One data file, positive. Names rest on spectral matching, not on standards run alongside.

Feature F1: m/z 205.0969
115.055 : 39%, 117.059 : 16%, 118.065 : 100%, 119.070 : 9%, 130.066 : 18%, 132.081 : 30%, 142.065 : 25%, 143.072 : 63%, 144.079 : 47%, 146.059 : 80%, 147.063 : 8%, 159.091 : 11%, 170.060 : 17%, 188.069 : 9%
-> [M+H]+, C11H12N2O2, NC(Cc1c[nH]c2ccccc12)C(=O)O, Tryptophan [level 2]. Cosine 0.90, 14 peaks. RT = 48 s.
Assigned peaks: 115.055: C9H7+ loss of C2H6N2O2; 118.065: C8H8N+ loss of C3H5NO2; 130.066: C9H8N+ indolylmethyl (quinolinium); 132.081: C9H10N+ loss of C2H3NO2; 142.065: C10H8N+ loss of CH5NO2; 143.072: C10H9N+•; 144.079: C10H10N+ loss of CH3NO2; 146.059: C9H8NO+ loss of C2H5NO; 159.091: C10H11N2+ tryptophan immonium; 170.060: C11H8NO+ loss of H2O + NH3; 188.069: C11H10NO2+ loss of NH3

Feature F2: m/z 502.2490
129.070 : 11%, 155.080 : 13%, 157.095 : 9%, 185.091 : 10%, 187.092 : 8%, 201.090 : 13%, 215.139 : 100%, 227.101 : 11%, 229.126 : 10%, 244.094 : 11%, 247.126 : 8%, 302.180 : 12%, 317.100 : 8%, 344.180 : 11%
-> Unknown. RT = 58 s

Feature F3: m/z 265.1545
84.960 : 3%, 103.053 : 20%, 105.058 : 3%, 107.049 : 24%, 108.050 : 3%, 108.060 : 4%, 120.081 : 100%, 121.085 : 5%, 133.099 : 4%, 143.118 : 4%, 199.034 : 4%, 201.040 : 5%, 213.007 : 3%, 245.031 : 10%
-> Ion C14H21N2O3+, likely [M+H]+ of C14H20N2O3; structure open. Class: Carboxylic acids and derivatives. Confidence 0.97. RT = 80 s.
Assigned peaks: 103.053: C8H7+ loss of C6H14N2O3; 107.049: C7H7O+ loss of C7H14N2O2; 120.081: C8H10N+ loss of C6H11NO3; 143.118: C7H15N2O+ loss of C7H6O2

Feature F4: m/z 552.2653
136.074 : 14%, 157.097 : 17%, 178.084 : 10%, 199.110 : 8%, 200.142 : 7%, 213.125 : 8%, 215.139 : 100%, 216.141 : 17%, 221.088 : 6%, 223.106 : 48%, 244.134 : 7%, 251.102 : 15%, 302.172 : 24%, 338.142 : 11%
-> Unknown. RT = 152 s

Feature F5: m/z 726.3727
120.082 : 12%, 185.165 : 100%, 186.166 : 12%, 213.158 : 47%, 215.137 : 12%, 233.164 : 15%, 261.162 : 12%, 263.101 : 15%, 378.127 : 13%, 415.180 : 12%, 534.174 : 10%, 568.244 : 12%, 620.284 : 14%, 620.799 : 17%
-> Not annotated. RT = 197 s

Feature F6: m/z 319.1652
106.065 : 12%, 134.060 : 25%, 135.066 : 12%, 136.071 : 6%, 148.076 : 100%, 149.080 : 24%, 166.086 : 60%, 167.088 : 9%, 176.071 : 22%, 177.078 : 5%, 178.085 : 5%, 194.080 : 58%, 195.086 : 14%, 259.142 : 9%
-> Ion C17H23N2O4+, likely [M+H]+ of C17H22N2O4; structure open. Confidence 0.87. RT = 228 s.
Assigned peaks: 106.065: C7H8N+; 134.060: C8H8NO+ loss of C9H15NO3; 148.076: C9H10NO+ loss of C8H13NO3; 166.086: C9H12NO2+ loss of C8H11NO2; 176.071: C10H10NO2+ loss of C7H13NO2; 178.085: C10H12NO2+ loss of C7H11NO2; 194.080: C10H12NO3+ loss of C7H11NO

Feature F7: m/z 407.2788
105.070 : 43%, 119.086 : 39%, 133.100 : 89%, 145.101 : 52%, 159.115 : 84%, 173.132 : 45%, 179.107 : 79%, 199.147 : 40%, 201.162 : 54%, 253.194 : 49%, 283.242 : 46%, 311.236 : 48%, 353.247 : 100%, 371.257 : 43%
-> Ion C24H39O5+, likely [M+H]+ of C24H38O5; structure open. Class: Steroids and steroid derivatives. Confidence 0.96. RT = 251 s.
Assigned peaks: 105.070: C8H9+; 119.086: C9H11+; 133.100: C10H13+; 145.101: C11H13+; 159.115: C12H15+; 173.132: C13H17+; 179.107: C11H15O2+; 199.147: C15H19+; 201.162: C15H21+; 283.242: C21H31+ loss of C3H8O5; 311.236: C22H31O+ loss of C2H8O4; 353.247: C24H33O2+ loss of 3 H2O; 371.257: C24H35O3+ loss of 2 H2O

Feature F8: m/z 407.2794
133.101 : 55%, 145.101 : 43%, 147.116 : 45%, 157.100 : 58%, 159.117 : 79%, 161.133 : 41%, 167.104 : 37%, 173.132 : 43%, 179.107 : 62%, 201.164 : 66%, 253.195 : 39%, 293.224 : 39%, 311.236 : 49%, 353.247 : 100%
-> Ion C24H39O5+, likely [M+H]+ of C24H38O5; structure open. Class: Steroids and steroid derivatives. Confidence 0.94. RT = 252 s.
Assigned peaks: 133.101: C10H13+; 145.101: C11H13+; 147.116: C11H15+; 157.100: C12H13+; 159.117: C12H15+; 161.133: C12H17+; 173.132: C13H17+; 179.107: C11H15O2+; 201.164: C15H21+; 311.236: C22H31O+ loss of C2H8O4; 353.247: C24H33O2+ loss of 3 H2O

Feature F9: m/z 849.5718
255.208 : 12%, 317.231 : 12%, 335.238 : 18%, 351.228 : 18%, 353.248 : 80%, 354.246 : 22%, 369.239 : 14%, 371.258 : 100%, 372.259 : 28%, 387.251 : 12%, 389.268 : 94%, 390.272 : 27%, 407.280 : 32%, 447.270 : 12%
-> Composition C48H81O12+; not identified further. Class: Steroids and steroid derivatives. Confidence 0.99. RT = 261 s.
Assigned peaks: 317.231: C17H33O5+; 353.248: C24H33O2+; 371.258: C24H35O3+; 387.251: C24H35O4+; 389.268: C24H37O4+; 407.280: C24H39O5+

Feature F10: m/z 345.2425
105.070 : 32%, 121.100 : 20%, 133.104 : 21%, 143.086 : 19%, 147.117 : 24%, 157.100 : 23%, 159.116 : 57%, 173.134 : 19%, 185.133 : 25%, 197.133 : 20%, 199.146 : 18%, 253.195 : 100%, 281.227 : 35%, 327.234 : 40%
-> Composition C22H33O3+; not identified further. Confidence 1.00. RT = 267 s.
Structure candidates, most likely first: Dinorhyocholic acid, CC(C(=O)O)C1CCC2C3C(O)C(O)C4CC(O)CCC4(C)C3CCC12C as [M+H-2H2O]+: 0.17; CC1C(=O)OC2CC3C4CCC5CC6OC6CC5(C)C4CCC3(C)C21 as [M+H]+: 0.09; CC1C(=O)OC2CC3C4CCC5CC(O)C(O)CC5(C)C4CCC3(C)C21 as [M+H-H2O]+: 0.07; CC(C(=O)O)C1CCC2C3CC(=O)C45CC4CCC5(C)C3CCC12C as [M+H]+: 0.04; CC1C(=O)OC2CC3C4CCC5CC(=O)CCC5(C)C4CCC3(C)C21 as [M+H]+: 0.04; other: 0.59
Assigned peaks: 105.070: C8H9+; 121.100: C9H13+; 143.086: C11H11+; 147.117: C11H15+ loss of C11H18O3; 159.116: C12H15+ loss of C10H18O3; 185.133: C14H17+ loss of C8H16O3; 253.195: C19H25+ loss of C3H8O3; 281.227: C21H29+ loss of CH2O2 + H2O

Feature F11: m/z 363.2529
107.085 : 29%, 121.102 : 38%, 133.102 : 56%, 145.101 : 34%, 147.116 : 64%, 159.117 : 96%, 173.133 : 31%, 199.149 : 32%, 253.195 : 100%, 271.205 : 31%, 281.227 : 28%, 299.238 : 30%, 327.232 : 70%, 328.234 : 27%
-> Composition C22H35O4+; not identified further. This ion alone may not settle the call. Confidence 0.97. RT = 268 s.
Assigned peaks: 107.085: C8H11+; 145.101: C11H13+; 147.116: C11H15+; 159.117: C12H15+; 173.133: C13H17+ loss of C9H18O4; 253.195: C19H25+ loss of C3H10O4; 271.205: C19H27O+ loss of C3H8O3; 327.232: C22H31O2+ loss of 2 H2O

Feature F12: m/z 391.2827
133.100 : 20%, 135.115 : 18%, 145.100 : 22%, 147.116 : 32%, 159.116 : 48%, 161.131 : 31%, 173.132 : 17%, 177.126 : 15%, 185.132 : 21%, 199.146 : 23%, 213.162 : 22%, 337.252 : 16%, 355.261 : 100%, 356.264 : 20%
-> Ion C24H39O4+, likely [M+H]+ of C24H38O4; structure open. Class: Steroids and steroid derivatives. Confidence 0.81. RT = 289 s.
Structure candidates, most likely first: CC(CCC(=O)O)C1CCC2C3CC(=O)C4CC(O)CCC4(C)C3CCC12C as [M+H]+: 0.16; 3beta,7beta-Dihydroxychol-5-en-24-oic Acid, CC(CCC(=O)O)C1CCC2C3C(O)C=C4CC(O)CCC4(C)C3CCC12C as [M+H]+: 0.06; Muricholic acid, CC(CCC(=O)O)C1CCC2C3C(O)C(O)C4CC(O)CCC4(C)C3CCC12C as [M+H-H2O]+: 0.04; 12alpha-hydroxy-3-oxo-5beta-cholan-24-oate, CC(CCC(=O)O)C1CCC2C3CCC4CC(=O)CCC4(C)C3CC(O)C12C as [M+H]+: 0.04; other: 0.70
Assigned peaks: 133.100: C10H13+; 145.100: C11H13+; 147.116: C11H15+; 159.116: C12H15+; 173.132: C13H17+; 177.126: C12H17O+; 185.132: C14H17+; 213.162: C16H21+ loss of C8H18O4; 337.252: C24H33O+ loss of 3 H2O; 355.261: C24H35O2+ loss of 2 H2O

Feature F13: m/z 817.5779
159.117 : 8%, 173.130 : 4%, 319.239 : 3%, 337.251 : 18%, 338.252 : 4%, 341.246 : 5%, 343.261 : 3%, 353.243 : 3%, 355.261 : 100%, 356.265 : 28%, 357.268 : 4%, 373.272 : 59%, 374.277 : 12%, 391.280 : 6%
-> Tentative composition C48H81O10+. Confidence 0.72. RT = 291 s.
Structure candidates for C24H40O5 [2M+H]+, most likely first: cholic acid, CC(CCC(=O)O)C1CCC2C3C(O)CC4CC(O)CCC4(C)C3CC(O)C12C: 0.30; other: 0.70
Assigned peaks: 159.117: C12H15+; 337.251: C24H33O+; 341.246: C23H33O2+; 355.261: C24H35O2+; 373.272: C24H37O3+

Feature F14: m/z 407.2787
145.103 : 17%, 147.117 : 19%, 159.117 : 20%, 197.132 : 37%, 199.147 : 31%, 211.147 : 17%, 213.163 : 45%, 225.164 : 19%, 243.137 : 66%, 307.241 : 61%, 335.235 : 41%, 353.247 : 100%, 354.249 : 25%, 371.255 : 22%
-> Level 2: 3-alpha-7-beta-12-keto | C24H38O5 | [M+H]+ | C1CC2(C)C(CC1O)CC(O)C1C2CC(=O)C2(C)C(C(C)CCC(=O)O)CCC12. Belongs to Steroids and steroid derivatives. RT = 294 s.
Assigned peaks: 147.117: C11H15+; 159.117: C12H15+; 197.132: C15H17+; 199.147: C15H19+; 211.147: C16H19+ loss of C8H20O5; 213.163: C16H21+ loss of C8H18O5; 307.241: C23H31+ loss of CH8O5; 335.235: C24H31O+ loss of H8O4; 353.247: C24H33O2+ loss of 3 H2O

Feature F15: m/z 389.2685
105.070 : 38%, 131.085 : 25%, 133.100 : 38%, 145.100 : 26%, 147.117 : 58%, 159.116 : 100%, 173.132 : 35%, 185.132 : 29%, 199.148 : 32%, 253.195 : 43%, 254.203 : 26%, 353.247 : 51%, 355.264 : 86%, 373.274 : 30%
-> Composition C24H37O4+; not identified further. Class: Steroids and steroid derivatives. Confidence 0.99. RT = 297 s.
Assigned peaks: 105.070: C8H9+; 131.085: C10H11+; 133.100: C10H13+; 145.100: C11H13+; 147.117: C11H15+; 159.116: C12H15+; 173.132: C13H17+; 185.132: C14H17+; 199.148: C15H19+ loss of C9H18O4; 253.195: C19H25+ loss of C5H12O4; 254.203: C19H26+•; 353.247: C24H33O2+ loss of 2 H2O

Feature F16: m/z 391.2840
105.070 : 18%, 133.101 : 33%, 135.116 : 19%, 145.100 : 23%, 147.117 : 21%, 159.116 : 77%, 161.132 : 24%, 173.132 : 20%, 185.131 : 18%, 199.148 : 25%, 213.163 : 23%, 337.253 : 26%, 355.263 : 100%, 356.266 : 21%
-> Composition C24H39O4+; not identified further. Class: Steroids and steroid derivatives. Confidence 1.00. RT = 299 s.
Assigned peaks: 105.070: C8H9+; 133.101: C10H13+; 135.116: C10H15+; 145.100: C11H13+; 147.117: C11H15+; 159.116: C12H15+; 161.132: C12H17+; 173.132: C13H17+; 185.131: C14H17+; 199.148: C15H19+ loss of C9H20O4; 213.163: C16H21+ loss of C8H18O4; 337.253: C24H33O+ loss of 3 H2O; 355.263: C24H35O2+ loss of 2 H2O

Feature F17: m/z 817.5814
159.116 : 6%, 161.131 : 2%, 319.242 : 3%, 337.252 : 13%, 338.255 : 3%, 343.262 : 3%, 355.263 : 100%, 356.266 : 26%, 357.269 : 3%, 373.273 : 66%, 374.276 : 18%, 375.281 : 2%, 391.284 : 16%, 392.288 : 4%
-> Composition C48H81O10+; not identified further. Class: Steroids and steroid derivatives. Confidence 1.00. RT = 299 s.
Structure candidates for C24H40O5 [2M+H]+, most likely first: cholic acid, CC(CCC(=O)O)C1CCC2C3C(O)CC4CC(O)CCC4(C)C3CC(O)C12C: 0.30; other: 0.70
Assigned peaks: 159.116: C12H15+; 337.252: C24H33O+; 355.263: C24H35O2+; 373.273: C24H37O3+; 391.284: C24H39O4+

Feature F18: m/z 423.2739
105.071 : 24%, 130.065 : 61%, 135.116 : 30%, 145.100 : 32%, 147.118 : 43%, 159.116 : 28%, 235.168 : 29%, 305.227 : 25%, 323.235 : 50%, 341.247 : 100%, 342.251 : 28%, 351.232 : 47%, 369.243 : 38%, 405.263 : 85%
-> Ion C24H39O6+, likely [M+H]+ of C24H38O6; structure open. Confidence 0.91. RT = 307 s.
Structure candidates for C24H38O6 [M+H]+, most likely first: CC(CCC(=O)O)C1CCC2C(C(=O)O)C(C3(C)CCCCC3C(=O)O)CCC12C: 0.10; other: 0.90
Assigned peaks: 105.071: C8H9+; 135.116: C10H15+; 145.100: C11H13+; 159.116: C12H15+; 235.168: C15H23O2+ loss of C9H16O4; 305.227: C23H29+ loss of CH10O6; 341.247: C23H33O2+ loss of CH6O4; 351.232: C24H31O2+ loss of H8O4; 405.263: C24H37O5+ loss of H2O

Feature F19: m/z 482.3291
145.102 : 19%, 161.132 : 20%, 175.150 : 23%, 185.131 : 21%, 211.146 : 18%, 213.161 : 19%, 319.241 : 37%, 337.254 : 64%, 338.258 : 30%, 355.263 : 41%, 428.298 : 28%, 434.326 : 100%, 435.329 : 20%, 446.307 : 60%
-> Ion C27H48NO4S+, likely [M+H]+ of C27H47NO4S; structure open. Class: Steroids and steroid derivatives. Confidence 0.94. RT = 310 s.
Structure candidates for C27H47NO4S [M+H]+, most likely first: CSCCNC(=O)CCC(C)C1CCC2C3C(O)C(O)C4CC(O)CCC4(C)C3CCC12C: 0.47; CSCCNC(=O)CCC(C)C1CCC2C3C(O)CC4CC(O)CCC4(C)C3CC(O)C12C: 0.06; other: 0.47
Assigned peaks: 145.102: C11H13+; 161.132: C12H17+; 185.131: C14H17+; 319.241: C24H31+ loss of C3H17NO4S; 337.254: C21H37OS+ loss of C6H11NO3; 355.263: C24H35O2+ loss of C3H13NO2S; 428.298: C27H42NOS+ loss of 3 H2O; 434.326: C26H44NO4+ loss of CH4S; 446.307: C27H44NO2S+ loss of 2 H2O

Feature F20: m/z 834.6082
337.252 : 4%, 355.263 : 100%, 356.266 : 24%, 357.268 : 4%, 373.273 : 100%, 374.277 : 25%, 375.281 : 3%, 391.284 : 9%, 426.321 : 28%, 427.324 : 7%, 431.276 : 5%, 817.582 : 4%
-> Composition C48H84NO10+; not identified further. Confidence 0.97. RT = 312 s.
Assigned peaks: 355.263: C24H35O2+; 373.273: C24H37O3+; 391.284: C24H39O4+; 426.321: C24H44NO5+; 431.276: C26H39O5+

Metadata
Sample origin: Mus musculus
MS platform: impact
Extract: methanol-water (1:1)
Method: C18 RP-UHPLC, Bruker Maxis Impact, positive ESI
Material: caecum tissue
Health: healthy
Dataset: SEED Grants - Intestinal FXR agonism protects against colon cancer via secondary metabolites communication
